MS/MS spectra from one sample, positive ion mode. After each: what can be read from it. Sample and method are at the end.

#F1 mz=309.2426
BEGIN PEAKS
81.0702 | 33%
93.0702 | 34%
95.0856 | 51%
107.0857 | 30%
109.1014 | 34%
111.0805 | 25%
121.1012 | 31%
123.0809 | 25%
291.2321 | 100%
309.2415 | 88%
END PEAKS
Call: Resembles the [M+H]+ spectrum of FA 20:3 (m/z 307.2632); the precursor differs by +O -CH2. Likely C19H32O3, observed as [M+H]+. The scaffold is a hypothesis. tR 10.2 min.
Peaks:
- 309.2415 = precursor
- 291.2321 = C19H31O2+ loss of H2O
- 123.0809 = C8H11O+ loss of C11H22O2
- 121.1012 = C9H13+ loss of C10H20O3
- 111.0805 = C7H11O+ loss of C12H22O2
- 109.1014 = C8H13+
- 107.0857 = C8H11+
- 95.0856 = C7H11+
- 93.0702 = C7H9+
- 81.0702 = C6H9+

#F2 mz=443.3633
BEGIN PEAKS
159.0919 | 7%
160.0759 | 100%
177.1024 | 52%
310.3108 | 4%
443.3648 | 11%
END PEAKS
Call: C28H47N2O2+; most likely C28H46N2O2 as [M+H]+. No structure assigned. tR 11.9 min.
Peaks:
- 443.3648 = precursor
- 177.1024 = C10H13N2O+
- 160.0759 = C10H10NO+
- 159.0919 = C10H11N2+

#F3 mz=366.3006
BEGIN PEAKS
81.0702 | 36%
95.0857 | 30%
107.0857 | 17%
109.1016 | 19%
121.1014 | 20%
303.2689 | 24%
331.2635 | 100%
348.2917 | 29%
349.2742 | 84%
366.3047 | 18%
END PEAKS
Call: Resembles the [M+NH4]+ spectrum of 5-(1,2,4a,5-tetramethyl-7-oxo-3,4,8,8a-tetrahydro-2H-naphthalen-1-yl)-3-methylpentanoic acid (CC1=CC(=O)CC2C1(C)CCC(C)C2(C)CCC(C)CC(=O)O, m/z 338.2690); the precursor differs by +C2H4. Formula C22H36O3, [M+NH4]+. The link is tentative. tR 10.9 min.
Peaks:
- 366.3047 = precursor
- 349.2742 = C22H37O3+ loss of NH3
- 331.2635 = C22H35O2+ loss of H2O + NH3
- 303.2689 = C21H35O+ loss of CH5NO2
- 121.1014 = C9H13+
- 109.1016 = C8H13+
- 107.0857 = C8H11+
- 95.0857 = C7H11+
- 81.0702 = C6H9+

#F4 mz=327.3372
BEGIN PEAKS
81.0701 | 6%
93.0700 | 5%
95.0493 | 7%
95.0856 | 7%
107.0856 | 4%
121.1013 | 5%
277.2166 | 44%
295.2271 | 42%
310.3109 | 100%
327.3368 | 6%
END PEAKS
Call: C20H43N2O+; most likely C20H42N2O as [M+H]+. No structure assigned. tR 10.6 min.
Peaks:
- 327.3368 = precursor
- 310.3109 = C20H40NO+ loss of NH3
- 121.1013 = C9H13+
- 107.0856 = C8H11+
- 95.0856 = C7H11+
- 95.0493 = C6H7O+
- 93.0700 = C7H9+
- 81.0701 = C6H9+

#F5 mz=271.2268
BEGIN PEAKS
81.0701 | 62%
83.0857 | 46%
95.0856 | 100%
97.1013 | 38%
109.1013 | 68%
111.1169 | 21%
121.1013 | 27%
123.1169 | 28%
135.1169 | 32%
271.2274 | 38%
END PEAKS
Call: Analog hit: Nephrosteranic acid | CCCCCCCCCCCC1OC(=O)C(C)C1C(=O)O | [M+H]+ | delta -27.9949 | -CO. So [M+H]+ of C16H30O3. The link is tentative. tR 10.3 min.
Peaks:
- 271.2274 = precursor
- 135.1169 = C10H15+ loss of C6H16O3
- 123.1169 = C9H15+ loss of C7H16O3
- 121.1013 = C9H13+ loss of C7H18O3
- 109.1013 = C8H13+ loss of C8H18O3
- 97.1013 = C7H13+ loss of C9H18O3
- 95.0856 = C7H11+ loss of C9H20O3
- 83.0857 = C6H11+ loss of C10H20O3
- 81.0701 = C6H9+ loss of C10H22O3

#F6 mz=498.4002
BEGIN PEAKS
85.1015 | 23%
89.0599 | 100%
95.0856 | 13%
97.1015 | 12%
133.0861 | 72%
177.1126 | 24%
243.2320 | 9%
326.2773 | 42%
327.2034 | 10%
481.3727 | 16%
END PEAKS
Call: C25H56NO8+; most likely C25H52O8 as [M+NH4]+. No structure assigned. Likely class: Organooxygen compounds. tR 10.7 min.
Structure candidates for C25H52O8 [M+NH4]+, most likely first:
- CCCCCCCCCCCOCCOCCOCCOCCOCCOCCOCCO: 0.26
- not listed: 0.74
Peaks:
- 481.3727 = C25H53O8+ loss of NH3
- 243.2320 = C15H31O2+
- 177.1126 = C8H17O4+
- 133.0861 = C6H13O3+
- 97.1015 = C7H13+
- 95.0856 = C7H11+
- 89.0599 = C4H9O2+
- 85.1015 = C6H13+

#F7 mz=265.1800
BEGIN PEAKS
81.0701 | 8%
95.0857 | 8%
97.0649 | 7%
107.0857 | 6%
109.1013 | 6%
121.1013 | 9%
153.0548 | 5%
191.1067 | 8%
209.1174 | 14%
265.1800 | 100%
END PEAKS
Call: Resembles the [M+H-H2O]+ spectrum of Sclareolide (CC1(C)CCCC2(C)C1CCC1(C)OC(=O)CC12, m/z 233.1900); the precursor differs by +O2. That gives C16H25O3+. The formula is firmer than the structure. tR 10.3 min.
Peaks:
- 265.1800 = precursor
- 209.1174 = C12H17O3+ loss of C4H8
- 191.1067 = C12H15O2+ loss of C4H10O
- 153.0548 = C8H9O3+ loss of C8H16
- 121.1013 = C9H13+ loss of C7H12O3
- 109.1013 = C8H13+ loss of C8H12O3
- 107.0857 = C8H11+ loss of C8H14O3
- 97.0649 = C6H9O+ loss of C10H16O2
- 95.0857 = C7H11+ loss of C9H14O3
- 81.0701 = C6H9+ loss of C10H16O3

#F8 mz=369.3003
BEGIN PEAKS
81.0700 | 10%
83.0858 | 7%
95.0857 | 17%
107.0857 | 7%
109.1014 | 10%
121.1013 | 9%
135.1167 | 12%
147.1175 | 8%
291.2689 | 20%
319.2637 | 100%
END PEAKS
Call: Composition C22H41O4+; not identified further. Likely class: Fatty Acyls. tR 11.2 min.
Peaks:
- 319.2637 = C21H35O2+ loss of CH6O2
- 291.2689 = C20H35O+ loss of C2H6O3
- 147.1175 = C11H15+
- 135.1167 = C10H15+
- 121.1013 = C9H13+
- 109.1014 = C8H13+
- 107.0857 = C8H11+
- 95.0857 = C7H11+
- 83.0858 = C6H11+
- 81.0700 = C6H9+

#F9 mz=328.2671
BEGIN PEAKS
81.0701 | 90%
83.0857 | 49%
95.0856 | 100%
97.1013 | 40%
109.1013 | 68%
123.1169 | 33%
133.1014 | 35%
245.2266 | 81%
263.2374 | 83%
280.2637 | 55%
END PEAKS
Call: Ion C19H38NOS+; neutral C19H37NOS, RDBE 2; structure open. tR 11.0 min.
Peaks:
- 280.2637 = C18H34NO+ loss of CH4S
- 263.2374 = C18H31O+ loss of CH7NS
- 245.2266 = C18H29+ loss of CH9NOS
- 133.1014 = C10H13+ loss of C9H25NOS
- 123.1169 = C9H15+
- 109.1013 = C8H13+
- 97.1013 = C7H13+
- 95.0856 = C7H11+
- 83.0857 = C6H11+
- 81.0701 = C6H9+

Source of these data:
Source given for the study: environmental samples
Mass spectrometer: Q Exactive
Extract: solid phase extraction (PPL), methanol
Material: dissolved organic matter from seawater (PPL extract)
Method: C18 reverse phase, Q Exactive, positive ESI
Data set: Lab ETNP 2017 and 2018
Repository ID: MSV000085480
